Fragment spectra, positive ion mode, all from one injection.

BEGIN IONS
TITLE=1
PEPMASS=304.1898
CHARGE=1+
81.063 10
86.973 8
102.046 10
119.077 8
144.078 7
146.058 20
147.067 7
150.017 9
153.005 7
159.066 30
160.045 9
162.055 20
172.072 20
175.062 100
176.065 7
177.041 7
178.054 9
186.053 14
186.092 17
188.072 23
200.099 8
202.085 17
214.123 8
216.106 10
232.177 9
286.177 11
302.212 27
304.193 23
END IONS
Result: The ion is C18H26NO3+. RT 6.7 min.
Peaks:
150.017: C7H4NO3+ (C11H22 lost)
162.055: C9H8NO2+ (C9H18O lost)
186.092: C12H12NO+ (C6H14O2 lost)
188.072: C11H10NO2+ (C7H16O lost)
202.085: C12H12NO2+ (C6H14O lost)
214.123: C14H16NO+ (C4H10O2 lost)
304.193: C18H26NO3+ precursor

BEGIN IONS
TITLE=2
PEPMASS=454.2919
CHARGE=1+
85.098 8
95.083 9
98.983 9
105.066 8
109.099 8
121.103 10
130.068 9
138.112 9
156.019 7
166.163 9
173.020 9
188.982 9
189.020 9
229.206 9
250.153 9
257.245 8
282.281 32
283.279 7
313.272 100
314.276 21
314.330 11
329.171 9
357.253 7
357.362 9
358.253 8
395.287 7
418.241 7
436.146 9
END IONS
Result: Lipid: LPE 16:0 (C21H44NO7P, [M+H]+). Branching and the place of the chain on the backbone are not determined. RT 6.7 min.
Peaks:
98.983: H4O4P+
173.020: C3H10O6P+
282.281: C18H36NO+ (C3H9O6P lost)
313.272: C19H37O3+ (C2H8NO4P lost)
329.171: C13H30O7P+ (C8H15N lost)
357.253: C20H38O3P+ (CH7NO4 lost)
358.253: C19H37NO3P+ (C2H8O4 lost)

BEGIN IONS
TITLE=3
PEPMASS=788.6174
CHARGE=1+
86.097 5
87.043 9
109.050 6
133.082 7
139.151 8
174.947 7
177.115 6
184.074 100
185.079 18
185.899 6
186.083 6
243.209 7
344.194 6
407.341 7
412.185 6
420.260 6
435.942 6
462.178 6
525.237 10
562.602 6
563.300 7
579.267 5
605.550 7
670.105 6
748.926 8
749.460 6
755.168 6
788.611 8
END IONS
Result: Level 3: PC 36:1 | C44H86NO8P | [M+H]+. RT 7.8 min.
Peaks:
86.097: C5H12N+
87.043: C4H7O2+
109.050: C3H9O4+
184.074: C5H15NO4P+
243.209: C18H27+
605.550: C39H73O4+ (C5H14NO4P lost)
788.611: C44H87NO8P+ precursor

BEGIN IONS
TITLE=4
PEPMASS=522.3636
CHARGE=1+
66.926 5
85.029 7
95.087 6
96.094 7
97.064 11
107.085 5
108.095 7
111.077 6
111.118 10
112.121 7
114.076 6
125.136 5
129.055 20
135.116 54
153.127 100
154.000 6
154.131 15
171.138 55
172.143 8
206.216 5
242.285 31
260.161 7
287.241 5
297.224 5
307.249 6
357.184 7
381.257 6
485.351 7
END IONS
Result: The ion is C26H52NO9+. Class: Fatty Acyls. RT 7.4 min.
Peaks:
85.029: C4H5O2+
95.087: C7H11+
97.064: C6H9O+
107.085: C8H11+
111.118: C8H15+
129.055: C6H9O3+
135.116: C10H15+
153.127: C10H17O+
171.138: C10H19O2+
242.285: C16H36N+
307.249: C16H35O5+

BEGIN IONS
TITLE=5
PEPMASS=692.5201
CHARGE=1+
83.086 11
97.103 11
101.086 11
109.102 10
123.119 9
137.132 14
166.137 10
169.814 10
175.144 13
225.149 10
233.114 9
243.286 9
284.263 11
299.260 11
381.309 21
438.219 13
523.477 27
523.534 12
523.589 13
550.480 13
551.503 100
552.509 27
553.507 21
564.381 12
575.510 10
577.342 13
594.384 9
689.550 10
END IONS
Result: Fragments are those of a phosphatidylethanolamine. Mass fits PE 32:0, C37H74NO8P, as [M+H]+. RT 9.2 min.
Peaks:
83.086: C6H11+
109.102: C8H13+
137.132: C10H17+
225.149: C13H21O3+
299.260: C18H35O3+
550.480: C34H64NO4+ (C3H11O4P lost)
551.503: C35H67O4+ (C2H8NO4P lost)

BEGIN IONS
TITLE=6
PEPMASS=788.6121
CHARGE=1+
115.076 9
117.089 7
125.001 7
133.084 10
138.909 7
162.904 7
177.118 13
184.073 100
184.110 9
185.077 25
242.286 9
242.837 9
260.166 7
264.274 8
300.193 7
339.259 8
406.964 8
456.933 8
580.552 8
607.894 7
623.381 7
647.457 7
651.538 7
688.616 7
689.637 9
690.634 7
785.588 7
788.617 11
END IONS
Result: [M+H]+ of PC 36:1, C44H86NO8P (rule-based lipid annotation). RT 10.3 min.
Peaks:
115.076: C6H11O2+
125.001: C2H6O4P+
184.073: C5H15NO4P+
184.110: C6H19NO3P+
242.286: C16H36N+
260.166: C16H22NO2+
300.193: C12H31NO5P+
690.634: C44H84NO4+ (H3PO4 lost)
788.617: C44H87NO8P+ precursor

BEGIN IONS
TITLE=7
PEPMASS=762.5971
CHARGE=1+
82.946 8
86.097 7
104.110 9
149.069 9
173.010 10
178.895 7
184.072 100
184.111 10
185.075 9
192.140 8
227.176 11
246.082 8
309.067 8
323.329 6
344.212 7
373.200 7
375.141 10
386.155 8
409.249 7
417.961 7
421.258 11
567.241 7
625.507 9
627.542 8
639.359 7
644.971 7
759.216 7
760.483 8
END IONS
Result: Fragments are those of a phosphatidylcholine. Mass fits PC 34:0, C42H84NO8P, as [M+H]+. RT 8.0 min.
Peaks:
86.097: C5H12N+
184.072: C5H15NO4P+
184.111: C13H14N+
323.329: C22H43O+
409.249: C23H38O4P+

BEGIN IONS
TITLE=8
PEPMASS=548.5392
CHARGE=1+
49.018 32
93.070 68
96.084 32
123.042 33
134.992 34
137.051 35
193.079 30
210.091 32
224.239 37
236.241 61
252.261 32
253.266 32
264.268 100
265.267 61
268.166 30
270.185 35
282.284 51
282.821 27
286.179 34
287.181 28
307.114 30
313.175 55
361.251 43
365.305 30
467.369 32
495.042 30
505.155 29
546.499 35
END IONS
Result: Head-group and chain ions give ceramide: Cer 18:1;O2/18:0, C36H71NO3, [M+H-H2O]+. RT 11.0 min.
Peaks:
93.070: C7H9+
224.239: C15H30N+
264.268: C18H34N+

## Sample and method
Organism listed for the study: Homo sapiens
Acquired on: maXis
Preparation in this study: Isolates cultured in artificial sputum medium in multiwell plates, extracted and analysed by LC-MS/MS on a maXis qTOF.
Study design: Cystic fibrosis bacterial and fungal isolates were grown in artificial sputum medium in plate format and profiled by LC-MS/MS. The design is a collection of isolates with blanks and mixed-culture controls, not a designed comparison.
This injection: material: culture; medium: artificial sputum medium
Title: CF Strains ASM Media
